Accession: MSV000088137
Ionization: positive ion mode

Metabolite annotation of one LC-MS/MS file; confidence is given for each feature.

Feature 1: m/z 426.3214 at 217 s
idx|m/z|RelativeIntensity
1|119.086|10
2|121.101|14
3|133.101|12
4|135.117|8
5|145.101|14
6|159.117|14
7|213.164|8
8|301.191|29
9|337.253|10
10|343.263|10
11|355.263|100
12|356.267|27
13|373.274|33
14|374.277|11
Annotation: Ion formula C24H44NO5+; adduct and structure open. Class: Steroids and steroid derivatives.
Assigned peaks: 119.086 C9H11+ | 121.101 C9H13+ | 133.101 C10H13+ | 135.117 C10H15+ | 145.101 C11H13+ | 159.117 C12H15+ | 213.164 C16H21+ | 337.253 C24H33O+ | 343.263 C23H35O2+ | 355.263 C24H35O2+ | 373.274 C24H37O3+

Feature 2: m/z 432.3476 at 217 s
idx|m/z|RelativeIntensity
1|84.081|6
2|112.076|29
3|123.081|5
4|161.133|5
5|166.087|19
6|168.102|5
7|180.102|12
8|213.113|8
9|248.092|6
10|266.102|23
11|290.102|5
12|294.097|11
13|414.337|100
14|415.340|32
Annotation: C27H46NO3+; most likely C27H45NO3 as [M+H]+. No structure assigned. Class: Steroids and steroid derivatives.
Assigned peaks: 84.081 C5H10N+ | 112.076 C6H10NO+ | 123.081 C8H11O+ | 161.133 C12H17+ | 166.087 C9H12NO2+ | 168.102 C9H14NO2+ | 180.102 C10H14NO2+ | 414.337 C27H44NO2+

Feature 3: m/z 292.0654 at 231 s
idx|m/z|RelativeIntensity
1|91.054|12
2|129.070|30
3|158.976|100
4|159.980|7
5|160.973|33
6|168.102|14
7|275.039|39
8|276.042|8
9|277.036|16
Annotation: Ion formula C16H16Cl2N+; adduct and structure open.
Assigned peaks: 91.054 C7H7+ | 129.070 C10H9+ | 158.976 C7H5Cl2+ | 275.039 C16H13Cl2+

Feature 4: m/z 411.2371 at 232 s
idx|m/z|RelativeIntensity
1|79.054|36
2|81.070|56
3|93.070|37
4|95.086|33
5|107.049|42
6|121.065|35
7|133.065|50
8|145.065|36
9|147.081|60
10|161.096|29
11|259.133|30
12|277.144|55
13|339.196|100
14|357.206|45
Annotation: C22H35O7+; most likely C22H34O7 as [M+H]+. No structure assigned.
Assigned peaks: 79.054 C6H7+ | 81.070 C6H9+ | 93.070 C7H9+ | 95.086 C7H11+ | 107.049 C7H7O+ | 121.065 C8H9O+ | 133.065 C9H9O+ | 145.065 C10H9O+ | 147.081 C10H11O+ | 161.096 C11H13O+ | 277.144 C16H21O4+ | 339.196 C22H27O3+ | 357.206 C22H29O4+

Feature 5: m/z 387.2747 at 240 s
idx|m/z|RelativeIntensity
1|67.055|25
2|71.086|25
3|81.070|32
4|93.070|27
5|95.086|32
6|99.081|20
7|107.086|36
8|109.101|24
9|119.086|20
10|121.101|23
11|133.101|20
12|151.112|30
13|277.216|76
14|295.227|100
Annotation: C21H39O6+; most likely C21H38O6 as [M+H]+. No structure assigned.
Assigned peaks: 67.055 C5H7+ | 71.086 C5H11+ | 81.070 C6H9+ | 93.070 C7H9+ | 95.086 C7H11+ | 99.081 C6H11O+ | 107.086 C8H11+ | 109.101 C8H13+ | 119.086 C9H11+ | 121.101 C9H13+ | 133.101 C10H13+ | 151.112 C10H15O+ | 277.216 C18H29O2+ | 295.227 C18H31O3+

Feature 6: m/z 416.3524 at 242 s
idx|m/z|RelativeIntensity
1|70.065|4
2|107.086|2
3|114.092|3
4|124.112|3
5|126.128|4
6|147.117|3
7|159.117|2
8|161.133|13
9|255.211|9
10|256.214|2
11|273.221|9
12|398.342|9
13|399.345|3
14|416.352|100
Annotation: [M+H]+ of C27H45NO2. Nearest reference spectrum Tomatidine, CC1CCC2(NC1)OC1CC3C4CCC5CC(O)CCC5(C)C4CCC3(C)C1C2C; the fit is partial, so an isomer is as likely.
Assigned peaks: 70.065 C4H8N+ | 107.086 C8H11+ | 114.092 C6H12NO+ | 124.112 C8H14N+ | 126.128 C8H16N+ | 147.117 C11H15+ | 159.117 C12H15+ | 161.133 C12H17+ | 255.211 C19H27+ | 273.221 C19H29O+ | 398.342 C27H44NO+ | 416.352 precursor

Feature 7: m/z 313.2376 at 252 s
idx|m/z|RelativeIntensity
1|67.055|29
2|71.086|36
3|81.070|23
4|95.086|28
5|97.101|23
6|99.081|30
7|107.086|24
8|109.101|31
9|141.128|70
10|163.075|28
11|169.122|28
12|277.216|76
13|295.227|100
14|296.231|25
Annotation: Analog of FA 18:2;O; mass difference +15.9949, +O. So [M+H]+ of C18H32O4. The formula is firmer than the structure.
Assigned peaks: 67.055 C5H7+ | 71.086 C5H11+ | 81.070 C6H9+ | 95.086 C7H11+ | 97.101 C7H13+ | 99.081 C6H11O+ | 107.086 C8H11+ | 109.101 C8H13+ | 169.122 C10H17O2+ | 277.216 C18H29O2+ | 295.227 C18H31O3+

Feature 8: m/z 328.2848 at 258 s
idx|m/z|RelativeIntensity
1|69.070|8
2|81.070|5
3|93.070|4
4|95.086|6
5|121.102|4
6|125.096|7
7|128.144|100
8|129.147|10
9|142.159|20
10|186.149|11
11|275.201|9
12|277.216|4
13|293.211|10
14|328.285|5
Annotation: Ion formula C19H38NO3+; adduct and structure open.
Assigned peaks: 69.070 C5H9+ | 81.070 C6H9+ | 93.070 C7H9+ | 95.086 C7H11+ | 121.102 C9H13+ | 125.096 C8H13O+ | 128.144 C8H18N+ | 142.159 C9H20N+ | 186.149 C10H20NO2+ | 328.285 precursor

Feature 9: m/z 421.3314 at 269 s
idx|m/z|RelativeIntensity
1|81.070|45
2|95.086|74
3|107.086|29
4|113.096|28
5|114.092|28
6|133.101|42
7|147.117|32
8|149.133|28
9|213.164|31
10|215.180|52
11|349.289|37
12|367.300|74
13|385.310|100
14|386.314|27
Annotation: Ion formula C26H45O4+; adduct and structure open. Class: Steroids and steroid derivatives.
Assigned peaks: 81.070 C6H9+ | 95.086 C7H11+ | 107.086 C8H11+ | 113.096 C7H13O+ | 133.101 C10H13+ | 147.117 C11H15+ | 149.133 C11H17+ | 213.164 C16H21+ | 215.180 C16H23+ | 349.289 C26H37+ | 367.300 C26H39O+ | 385.310 C26H41O2+

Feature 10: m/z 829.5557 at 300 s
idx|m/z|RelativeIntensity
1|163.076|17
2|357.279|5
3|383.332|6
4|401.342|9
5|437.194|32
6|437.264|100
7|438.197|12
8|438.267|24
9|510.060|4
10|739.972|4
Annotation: Unassigned.

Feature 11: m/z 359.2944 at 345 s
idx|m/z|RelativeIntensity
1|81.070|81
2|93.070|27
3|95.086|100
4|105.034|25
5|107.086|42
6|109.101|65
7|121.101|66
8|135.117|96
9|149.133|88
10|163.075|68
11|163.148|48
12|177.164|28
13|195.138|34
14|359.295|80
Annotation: Ion formula C24H39O2+; adduct and structure open. Class: Steroids and steroid derivatives.
Assigned peaks: 81.070 C6H9+ | 93.070 C7H9+ | 95.086 C7H11+ | 105.034 C7H5O+ | 107.086 C8H11+ | 109.101 C8H13+ | 121.101 C9H13+ | 135.117 C10H15+ | 149.133 C11H17+ | 163.075 C10H11O2+ | 163.148 C12H19+ | 177.164 C13H21+ | 195.138 C12H19O2+ | 359.295 precursor

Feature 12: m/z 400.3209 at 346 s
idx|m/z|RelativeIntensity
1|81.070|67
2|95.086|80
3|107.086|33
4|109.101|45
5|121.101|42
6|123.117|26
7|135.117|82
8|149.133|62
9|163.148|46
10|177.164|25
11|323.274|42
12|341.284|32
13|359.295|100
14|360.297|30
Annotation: Ion formula C26H42NO2+; adduct and structure open. Class: Steroids and steroid derivatives.
Assigned peaks: 81.070 C6H9+ | 95.086 C7H11+ | 107.086 C8H11+ | 109.101 C8H13+ | 121.101 C9H13+ | 123.117 C9H15+ | 135.117 C10H15+ | 149.133 C11H17+ | 163.148 C12H19+ | 177.164 C13H21+ | 323.274 C24H35+ | 341.284 C24H37O+ | 359.295 C24H39O2+

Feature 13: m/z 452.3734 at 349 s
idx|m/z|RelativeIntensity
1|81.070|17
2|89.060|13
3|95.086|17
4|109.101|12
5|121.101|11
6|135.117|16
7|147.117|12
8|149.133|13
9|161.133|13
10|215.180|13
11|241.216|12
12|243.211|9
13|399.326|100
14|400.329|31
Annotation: C27H50NO4+; most likely C27H46O4 as [M+NH4]+. No structure assigned.
Chance of each structure for C27H46O4 [M+NH4]+: 3beta,7beta-Dihydroxy-5beta-cholestan-26-oic acid, CC(CCCC(C)C1CCC2C3C(O)CC4CC(O)CCC4(C)C3CCC12C)C(=O)O, p=0.29 | 3beta,12alpha-Dihydroxy-5beta-cholestan-26-oic acid, CC(CCCC(C)C1CCC2C3CCC4CC(O)CCC4(C)C3CC(O)C12C)C(=O)O, p=0.10 | something else, p=0.61
Assigned peaks: 81.070 C6H9+ | 95.086 C7H11+ | 109.101 C8H13+ | 121.101 C9H13+ | 135.117 C10H15+ | 147.117 C11H15+ | 149.133 C11H17+ | 161.133 C12H17+ | 215.180 C16H23+ | 241.216 C15H29O2+ | 243.211 C18H27+ | 399.326 C27H43O2+

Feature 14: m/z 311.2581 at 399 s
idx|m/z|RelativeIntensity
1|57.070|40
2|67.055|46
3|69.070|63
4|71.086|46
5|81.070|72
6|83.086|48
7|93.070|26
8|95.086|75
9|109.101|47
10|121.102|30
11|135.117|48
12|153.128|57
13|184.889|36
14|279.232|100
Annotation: Ion formula C19H35O3+; adduct and structure open. Class: Fatty Acyls.
Assigned peaks: 57.070 C4H9+ | 67.055 C5H7+ | 69.070 C5H9+ | 71.086 C5H11+ | 81.070 C6H9+ | 83.086 C6H11+ | 93.070 C7H9+ | 95.086 C7H11+ | 109.101 C8H13+ | 121.102 C9H13+ | 135.117 C10H15+ | 153.128 C10H17O+ | 279.232 C18H31O2+

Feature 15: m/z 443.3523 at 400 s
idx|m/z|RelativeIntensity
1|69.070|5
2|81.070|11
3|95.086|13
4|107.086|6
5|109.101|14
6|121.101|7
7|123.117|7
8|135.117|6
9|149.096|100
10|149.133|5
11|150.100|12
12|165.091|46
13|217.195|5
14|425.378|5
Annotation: Ion formula C29H47O3+; adduct and structure open. Class: Prenol lipids.
Assigned peaks: 69.070 C5H9+ | 81.070 C6H9+ | 95.086 C7H11+ | 107.086 C8H11+ | 109.101 C8H13+ | 121.101 C9H13+ | 123.117 C9H15+ | 135.117 C10H15+ | 149.096 C10H13O+ | 149.133 C11H17+ | 165.091 C10H13O2+ | 217.195 C16H25+

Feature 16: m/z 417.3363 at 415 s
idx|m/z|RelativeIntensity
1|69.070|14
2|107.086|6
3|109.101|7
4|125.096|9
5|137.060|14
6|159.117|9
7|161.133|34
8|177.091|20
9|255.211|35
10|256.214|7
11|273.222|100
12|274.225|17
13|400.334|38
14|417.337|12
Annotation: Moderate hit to Tigogenin, CC1CCC2(OC1)OC1CC3C4CCC5CC(O)CCC5(C)C4CCC3(C)C1C2C; C27H44O3 as [M+H]+. The formula is firmer than the structure. Compound class: Lipids and lipid-like molecules > Prenol lipids.
Assigned peaks: 69.070 C5H9+ | 109.101 C8H13+ | 125.096 C8H13O+ | 159.117 C12H15+ | 161.133 C12H17+ | 255.211 C19H27+ | 273.222 C19H29O+ | 417.337 precursor

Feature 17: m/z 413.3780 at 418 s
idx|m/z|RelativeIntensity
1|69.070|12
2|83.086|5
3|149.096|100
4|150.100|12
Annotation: Ion formula C29H49O+; adduct and structure open. Class: Prenol lipids.
Assigned peaks: 69.070 C5H9+ | 83.086 C6H11+ | 149.096 C10H13O+
